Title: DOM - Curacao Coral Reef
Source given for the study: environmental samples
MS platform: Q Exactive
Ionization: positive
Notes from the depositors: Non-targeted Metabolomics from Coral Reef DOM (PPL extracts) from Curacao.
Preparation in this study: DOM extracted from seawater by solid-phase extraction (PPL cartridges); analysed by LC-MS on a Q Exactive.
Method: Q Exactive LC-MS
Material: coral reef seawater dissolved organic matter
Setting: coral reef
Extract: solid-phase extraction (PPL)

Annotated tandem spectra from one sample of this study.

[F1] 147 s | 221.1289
(89.060, 2%), (133.101, 1%), (146.084, 8%) C9H10N2+•, (147.080, 1%), (147.092, 1%), (160.100, 1%), (161.096, 1%), (163.087, 2%), (164.094, 1%), (175.088, 1%), (175.123, 20%) C11H15N2+ loss of CH2O2, (176.108, 1%), (177.066, 1%), (177.102, 1%), (177.139, 1%), (188.095, 2%), (193.061, 1%), (193.134, 7%) C11H17N2O+ loss of CO, (203.086, 1%), (203.118, 47%) C12H15N2O+ loss of H2O, (204.102, 1%), (221.129, 100%) precursor
Interpretation: Likely formula C12H16N2O2 ([M+H]+, ion C12H17N2O2+).

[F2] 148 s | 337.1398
(152.071, 1%), (164.071, 3%) C9H10NO2+ loss of C7H11NO4, (182.082, 2%) C9H12NO3+ loss of C7H9NO3, (246.100, 2%), (247.108, 2%) C13H15N2O3+ loss of C3H6O3, (247.144, 2%) C14H19N2O2+ loss of C2H2O4, (259.110, 2%), (273.123, 4%) C15H17N2O3+ loss of CH2O2 + H2O, (274.107, 2%), (275.140, 2%), (277.118, 1%) C14H17N2O4+ loss of C2H4O2, (283.107, 1%), (291.134, 5%) C15H19N2O4+ loss of CH2O2, (292.120, 1%), (293.149, 3%) C15H21N2O4+ loss of CO2, (301.119, 11%) C16H17N2O4+ loss of 2 H2O, (302.102, 2%) C16H16NO5+ loss of H2O + NH3, (319.092, 4%), (319.129, 32%) C16H19N2O5+ loss of H2O, (319.163, 2%), (320.113, 2%) C16H18NO6+ loss of NH3, (337.140, 100%) precursor
Interpretation: Likely formula C16H20N2O6 ([M+H]+, ion C16H21N2O6+).

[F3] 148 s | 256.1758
(87.044, 1%), (89.060, 100%) C4H9O2+ loss of C6H17NO4, (107.070, 2%), (133.086, 66%) C6H13O3+ loss of C4H13NO3, (151.097, 6%) C6H15O4+ loss of C4H11NO2, (177.112, 10%) C8H17O4+ loss of C2H9NO2, (195.123, 4%) C8H19O5+ loss of C2H7NO, (239.149, 65%) C10H23O6+ loss of NH3
Interpretation: Best structure, with high confidence: pentaethylene glycol, OCCOCCOCCOCCOCCO (C10H22O6, [M+NH4]+). Likely class: Organooxygen compounds.
Possible structures for C10H22O6 [M+NH4]+ (probability): pentaethylene glycol, OCCOCCOCCOCCOCCO 0.91 | something else 0.09

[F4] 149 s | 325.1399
(124.076, 7%) C7H10NO+, (145.101, 4%) C11H13+ loss of C4H8N2O6, (159.081, 4%) C11H11O+ loss of C4H10N2O5, (173.097, 5%) C12H13O+ loss of C3H8N2O5, (201.091, 5%) C13H13O2+ loss of C2H8N2O4, (215.107, 5%) C14H15O2+ loss of CH6N2O4, (220.097, 5%) C12H14NO3+ loss of C3H7NO3, (261.077, 5%) C14H13O5+ loss of CH8N2O, (261.125, 10%) C14H17N2O3+ loss of CH2O2 + H2O, (262.106, 7%), (263.141, 6%), (265.118, 6%) C13H17N2O4+ loss of C2H4O2, (279.133, 10%) C14H19N2O4+ loss of CH2O2, (280.118, 6%) C14H18NO5+ loss of CH3NO, (281.150, 5%) C14H21N2O4+ loss of CO2, (289.117, 14%), (290.103, 5%) C15H16NO5+ loss of H2O + NH3, (307.092, 9%), (307.129, 44%) C15H19N2O5+ loss of H2O, (307.168, 5%), (308.112, 14%) C15H18NO6+ loss of NH3, (325.140, 100%) precursor
Interpretation: Ion formula C15H21N2O6+; adduct and structure open.

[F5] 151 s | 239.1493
(87.044, 2%), (89.060, 100%) C4H9O2+ loss of C6H14O4, (107.070, 2%), (114.067, 1%), (126.091, 2%), (133.086, 43%) C6H13O3+ loss of C4H10O3, (151.097, 4%), (177.113, 4%), (195.123, 2%), (221.129, 2%), (239.147, 10%) precursor
Interpretation: Ion formula C10H23O6+; adduct and structure open. Likely class: Organooxygen compounds. Possibly formed in the source.

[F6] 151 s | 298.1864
(83.086, 6%) C6H11+, (87.044, 17%) C4H7O2+, (89.060, 37%) C4H9O2+, (103.039, 69%) C4H7O3+ loss of C8H21NO4, (121.086, 27%) C5H13O3+ loss of C7H15NO4, (126.055, 20%), (131.070, 22%) C6H11O3+ loss of C6H17NO4, (133.086, 45%) C6H13O3+ loss of C6H15NO4, (147.065, 14%) C6H11O4+ loss of C6H17NO3, (151.097, 6%) C6H15O4+ loss of C6H13NO3, (168.102, 16%) C9H14NO2+ loss of C3H14O5, (176.955, 11%), (186.113, 36%) C9H16NO3+ loss of C3H12O4, (207.123, 54%) C9H19O5+ loss of C3H9NO2, (234.113, 6%), (235.118, 30%) C10H19O6+ loss of C2H9NO, (253.129, 100%) C10H21O7+ loss of C2H7N, (262.108, 7%), (280.082, 7%), (280.119, 15%), (280.157, 8%), (280.191, 31%)
Interpretation: Ion formula C12H28NO7+; adduct and structure open.

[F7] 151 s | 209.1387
(89.060, 100%) C4H9O2+ loss of C5H12O3, (96.081, 4%), (103.076, 4%), (107.070, 6%) C4H11O3+ loss of C5H10O2, (113.107, 1%), (133.086, 16%) C6H13O3+ loss of C3H8O2, (151.097, 33%) C6H15O4+ loss of C3H6O, (165.102, 1%), (191.118, 2%)
Interpretation: Ion formula C9H21O5+; adduct and structure open. Likely class: Organooxygen compounds.

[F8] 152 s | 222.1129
(91.054, 6%) C7H7+ loss of C5H9NO3, (130.086, 1%), (147.068, 15%) C9H9NO+•, (148.076, 4%), (160.076, 2%), (161.084, 10%), (176.107, 72%) C11H14NO+ loss of CH2O2, (178.123, 3%), (178.159, 2%), (189.079, 3%), (204.102, 100%) C12H14NO2+ loss of H2O, (204.139, 3%), (222.113, 100%) precursor
Interpretation: Likely formula C12H15NO3 ([M+H]+, ion C12H16NO3+).

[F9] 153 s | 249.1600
(163.087, 2%), (176.107, 2%), (186.128, 3%), (188.094, 1%), (188.144, 4%), (189.103, 3%), (190.123, 1%), (191.997, 2%), (192.139, 6%) C12H18NO+ loss of C2H3NO, (202.123, 4%), (203.084, 2%), (203.119, 5%), (203.156, 2%), (204.102, 1%), (205.134, 2%), (214.123, 9%) C14H16NO+ loss of H2O + NH3, (216.090, 2%), (221.129, 1%), (231.081, 3%), (231.116, 14%), (231.150, 100%) C14H19N2O+ loss of H2O, (249.160, 56%) precursor
Interpretation: Likely formula C14H20N2O2 ([M+H]+, ion C14H21N2O2+).

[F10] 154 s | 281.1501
(124.076, 1%) C7H10NO+ loss of C7H11NO3, (136.062, 1%), (147.081, 1%) C10H11O+ loss of C4H10N2O3, (165.127, 2%) C11H17O+ loss of C3H4N2O3, (175.074, 1%), (179.118, 1%) C10H15N2O+ loss of C4H6O3, (191.107, 1%) C12H15O2+ loss of C2H6N2O2, (195.113, 2%) C10H15N2O2+ loss of C4H6O2, (196.121, 1%), (208.134, 3%) C12H18NO2+ loss of C2H3NO2, (217.136, 2%), (219.149, 1%) C13H19N2O+ loss of CH2O3, (220.133, 3%) C13H18NO2+ loss of CH3NO2, (227.118, 1%) C14H15N2O+ loss of 3 H2O, (235.107, 1%) C12H15N2O3+ loss of C2H6O, (235.146, 2%), (237.124, 1%) C12H17N2O3+ loss of C2H4O, (245.129, 26%) C14H17N2O2+ loss of 2 H2O, (263.105, 4%), (263.139, 26%) C14H19N2O3+ loss of H2O, (264.122, 2%) C14H18NO4+ loss of NH3, (281.150, 100%) precursor
Interpretation: Ion formula C14H21N2O4+; adduct and structure open.

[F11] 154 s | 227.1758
(79.056, 2%), (89.061, 2%), (90.064, 2%), (96.081, 19%) C6H10N+ loss of C6H13NO2, (97.065, 1%) C6H9O+ loss of C6H14N2O, (109.065, 1%) C7H9O+ loss of C5H14N2O, (109.101, 1%) C8H13+ loss of C4H10N2O2, (113.107, 4%) C6H13N2+ loss of C6H10O2, (114.091, 15%) C6H12NO+ loss of C6H11NO, (115.076, 1%) C6H11O2+ loss of C6H12N2, (123.080, 1%) C8H11O+ loss of C4H12N2O, (130.086, 1%) C6H12NO2+ loss of C6H11N, (133.086, 1%), (134.089, 2%), (151.075, 2%), (151.112, 1%), (163.076, 1%), (167.071, 1%), (181.085, 1%), (209.165, 22%) C12H21N2O+ loss of H2O, (210.142, 2%), (227.176, 100%) precursor
Interpretation: Ion formula C12H23N2O2+; adduct and structure open.

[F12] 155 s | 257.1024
(95.049, 4%) C6H7O+ loss of C6H10O5, (119.049, 6%) C8H7O+ loss of C4H10O5, (127.075, 10%) C7H11O2+ loss of C5H6O4, (137.060, 43%) C8H9O2+ loss of C4H8O4, (141.055, 17%) C7H9O3+ loss of C5H8O3, (147.044, 14%) C9H7O2+ loss of C3H10O4, (151.075, 17%) C9H11O2+ loss of C3H6O4, (155.070, 46%) C8H11O3+ loss of C4H6O3, (161.060, 4%), (163.075, 4%), (165.055, 7%) C9H9O3+ loss of C3H8O3, (171.065, 12%) C8H11O4+ loss of C4H6O2, (175.039, 7%) C10H7O3+ loss of C2H10O3, (179.070, 38%) C10H11O3+ loss of C2H6O3, (183.065, 100%) C9H11O4+ loss of C3H6O2, (193.085, 4%) C11H13O3+ loss of CH2O2 + H2O, (195.065, 6%) C10H11O4+ loss of C2H6O2, (197.080, 4%) C10H13O4+ loss of C2H4O2, (207.065, 39%) C11H11O4+ loss of CH6O2, (225.076, 65%) C11H13O5+ loss of CH4O, (239.091, 21%) C12H15O5+ loss of H2O, (257.101, 59%) precursor
Interpretation: Likely formula C12H16O6 ([M+H]+, ion C12H17O6+).
